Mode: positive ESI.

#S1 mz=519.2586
81.034 (21, C5H5O+), 81.070 (26, C6H9+), 93.070 (22, C7H9+), 99.044 (24, C5H7O2+), 105.070 (22, C8H9+), 109.065 (26, C7H9O+), 173.096 (28, C12H13O+), 209.132 (23, C16H17+), 215.107 (35, C14H15O2+), 261.164 (26, C20H21+), 265.159 (27, C19H21O+), 279.174 (46), 289.158 (23), 297.185 (22, C20H25O2+), 307.169 (59, C21H23O2+), 325.180 (100, C21H25O3+), 343.191 (22, C21H27O4+), 385.201 (20, C23H29O5+)
The ion is C28H39O9+. Estimated probability 0.93. Retention time: 176 s.

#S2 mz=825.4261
59.050 (14, C3H7O+), 67.055 (11, C5H7+), 69.034 (60, C4H5O+), 85.029 (49, C4H5O2+), 85.065 (11, C5H9O+), 87.045 (9, C4H7O2+), 95.050 (100, C6H7O+), 97.065 (26, C6H9O+), 99.044 (7, C5H7O2+), 113.060 (43, C6H9O2+), 121.101 (11), 145.086 (32, C7H13O3+), 145.101 (7, C11H13+), 157.101 (8, C12H13+), 275.179 (8, C21H23+), 293.189 (14), 311.200 (32), 329.212 (9, C21H29O3+)
The ion is C42H65O16+. Estimated probability 0.98. Retention time: 182 s.

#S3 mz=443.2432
81.071 (47, C6H9+), 83.050 (16, C5H7O+), 105.070 (18, C8H9+), 107.086 (15, C8H11+), 119.086 (17, C9H11+), 131.086 (12, C10H11+), 147.081 (16, C10H11O+), 157.102 (20, C12H13+), 183.117 (15, C14H15+), 185.097 (16, C13H13O+), 195.118 (15, C15H15+), 199.149 (13, C15H19+), 223.149 (24, C17H19+), 227.144 (40, C16H19O+), 275.181 (14, C21H23+), 293.190 (63, C21H25O+), 311.201 (100, C21H27O2+), 443.240 (28, precursor)
The ion is C26H35O6+. Estimated probability 0.95. Retention time: 183 s.

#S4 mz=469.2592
55.055 (30, C4H7+), 81.071 (24, C6H9+), 83.050 (100, C5H7O+), 105.070 (13, C8H9+), 107.086 (7, C8H11+), 131.086 (6, C10H11+), 155.085 (6, C12H11+), 157.101 (11, C12H13+), 169.101 (12, C13H13+), 181.102 (6, C14H13+), 197.133 (12, C15H17+), 209.132 (6), 221.132 (11, C17H17+), 225.127 (12), 249.165 (6, C19H21+), 291.173 (28), 309.184 (25), 409.237 (13, C26H33O4+ (C2H4O2 lost))
The ion is C28H37O6+. Estimated probability 0.95. Retention time: 184 s.

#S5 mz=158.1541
57.071 (13, C4H9+), 79.022 (3), 80.025 (3), 97.008 (2), 102.092 (44, C5H12NO+ (C4H8 lost)), 106.993 (4), 116.006 (1), 125.003 (5), 158.154 (100, precursor)
Ion C9H20NO+, likely [M+H]+ of C9H19NO; structure open. Estimated probability 0.94. Retention time: 184 s.

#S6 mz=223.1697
67.055 (24, C5H7+), 79.055 (7, C6H7+), 81.071 (99, C6H9+), 93.070 (9, C7H9+), 95.086 (100, C7H11+), 107.086 (12, C8H11+), 109.102 (25, C8H13+), 121.102 (9), 131.086 (5), 145.102 (7, C11H13+ (C3H10O2 lost)), 163.149 (5, C12H19+ (C2H4O2 lost)), 187.149 (6, C14H19+ (2 H2O lost)), 205.159 (4, C14H21O+ (H2O lost)), 223.169 (12, precursor)
The ion is C14H23O2+. Estimated probability 1.00. Retention time: 185 s.

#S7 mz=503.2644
55.055 (34, C4H7+), 81.071 (11, C6H9+), 83.050 (100, C5H7O+), 105.070 (14, C8H9+), 109.065 (11, C7H9O+), 143.086 (6, C11H11+), 173.096 (17, C12H13O+), 187.112 (7, C13H15O+), 199.112 (6, C14H15O+), 209.133 (13, C16H17+), 215.107 (7, C14H15O2+), 279.174 (13), 297.184 (11), 307.169 (16, C21H23O2+), 309.184 (10), 325.179 (30), 377.898 (9), 503.268 (6, precursor)
The ion is C28H39O8+. Estimated probability 0.96. Retention time: 186 s.

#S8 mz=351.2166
67.055 (4, C5H7+), 81.071 (16, C6H9+), 95.086 (3), 107.086 (10, C8H11+), 109.065 (9, C7H9O+), 111.044 (14, C6H7O2+), 133.101 (4), 137.060 (100, C8H9O2+), 147.117 (8, C11H15+), 149.097 (5, C10H13O+), 161.096 (9, C11H13O+), 165.092 (3), 175.111 (4), 203.179 (4), 231.175 (4, C16H23O+), 277.180 (44, C17H25O3+ (C3H6O2 lost)), 295.191 (4, C17H27O4+ (C3H4O lost)), 351.215 (34, precursor)
The ion is C20H31O5+. Estimated probability 0.99. Retention time: 188 s.

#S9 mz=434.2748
57.034 (44, C3H5O+), 67.055 (100, C5H7+), 79.055 (72, C6H7+), 81.034 (31, C5H5O+), 81.071 (68, C6H9+), 83.050 (27, C5H7O+), 83.086 (29, C6H11+), 91.055 (74, C7H7+), 93.070 (76, C7H9+), 95.050 (33, C6H7O+), 95.086 (42, C7H11+), 105.070 (47, C8H9+), 107.086 (33, C8H11+), 109.102 (34, C8H13+), 119.086 (57, C9H11+), 121.101 (37), 131.086 (28, C10H11+), 241.144 (36, C13H21O4+)
Ion formula probably C21H40NO8+. Another ion of the same compound would help confirm this. Estimated probability 0.72. Retention time: 190 s.

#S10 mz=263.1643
55.019 (6, C3H3O+), 67.055 (12, C5H7+), 81.071 (10, C6H9+), 93.071 (9, C7H9+), 95.050 (9, C6H7O+), 95.086 (9, C7H11+), 105.070 (7, C8H9+), 107.086 (9, C8H11+), 111.045 (7, C6H7O2+), 119.086 (7, C9H11+), 123.044 (100, C7H7O2+), 133.102 (14), 147.081 (9, C10H11O+), 147.117 (7, C11H15+), 161.096 (9, C11H13O+), 189.164 (14, C14H21+ (C2H2O3 lost)), 217.159 (7, C15H21O+ (CH2O2 lost)), 263.163 (10, precursor)
The ion is C16H23O3+. Estimated probability 0.99. Retention time: 190 s.

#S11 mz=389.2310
79.055 (23, C6H7+), 81.071 (24, C6H9+), 93.071 (24, C7H9+), 105.070 (19, C8H9+), 107.086 (92, C8H11+), 119.086 (20, C9H11+), 121.102 (23), 131.086 (22, C10H11+), 145.101 (32, C11H13+), 149.096 (29, C10H13O+), 157.101 (28, C12H13+), 191.107 (30, C12H15O2+), 209.133 (28, C16H17+), 251.180 (36, C19H23+), 269.190 (33, C19H25O+), 293.191 (54, C21H25O+ (C2H8O4 lost)), 311.201 (100, C21H27O2+ (C2H6O3 lost)), 329.212 (81, C21H29O3+ (C2H4O2 lost))
Ion C23H33O5+, likely [M+H]+ of C23H32O5; structure open. Class: Steroids and steroid derivatives. Estimated probability 0.82. Retention time: 199 s.
Ranked candidates for C23H32O5 [M+H]+: 7% CC(=O)OC1CCC2(C)C(CC(=O)C3C4CCC(C(C)=O)C4(C)CC(=O)C32)C1 (in silico); 6% CC(=O)OC1CCC2(C)C(C1)C(=O)C=C1C2CCC2(C)C(C(C)=O)CCC12O; 87% something else

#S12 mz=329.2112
81.071 (21, C6H9+), 93.070 (23, C7H9+), 95.086 (19, C7H11+), 105.070 (17, C8H9+), 107.086 (47, C8H11+), 119.086 (16, C9H11+), 121.101 (14), 131.086 (14, C10H11+), 143.086 (14, C11H11+), 145.101 (23, C11H13+), 149.097 (19, C10H13O+), 157.101 (24, C12H13+), 159.117 (16, C12H15+), 165.091 (16, C10H13O2+), 251.181 (16, C19H23+ (C2H6O3 lost)), 293.191 (41, C21H25O+ (2 H2O lost)), 311.201 (90, C21H27O2+ (H2O lost)), 329.211 (100, precursor)
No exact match. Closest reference: Iloprost, CC#CCC(C)C(O)C=CC1C(O)CC2CC(=CCCCC(=O)O)CC21 ([M+H-H2O]+ 343.2268), shifted by -14.0157 (-CH2). That gives C21H29O3+. The formula is firmer than the structure. Possibly an in-source product of S11. Retention time: 201 s.

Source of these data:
Species: Marsdenia verrucosa
Mass spectrometer: Q Exactive
Method: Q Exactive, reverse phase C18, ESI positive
Extract: ethyl acetate (100%)
Material: leaves
Project: sdiv ecometabolomics toydataset
Keywords: ecometabolomics
MassIVE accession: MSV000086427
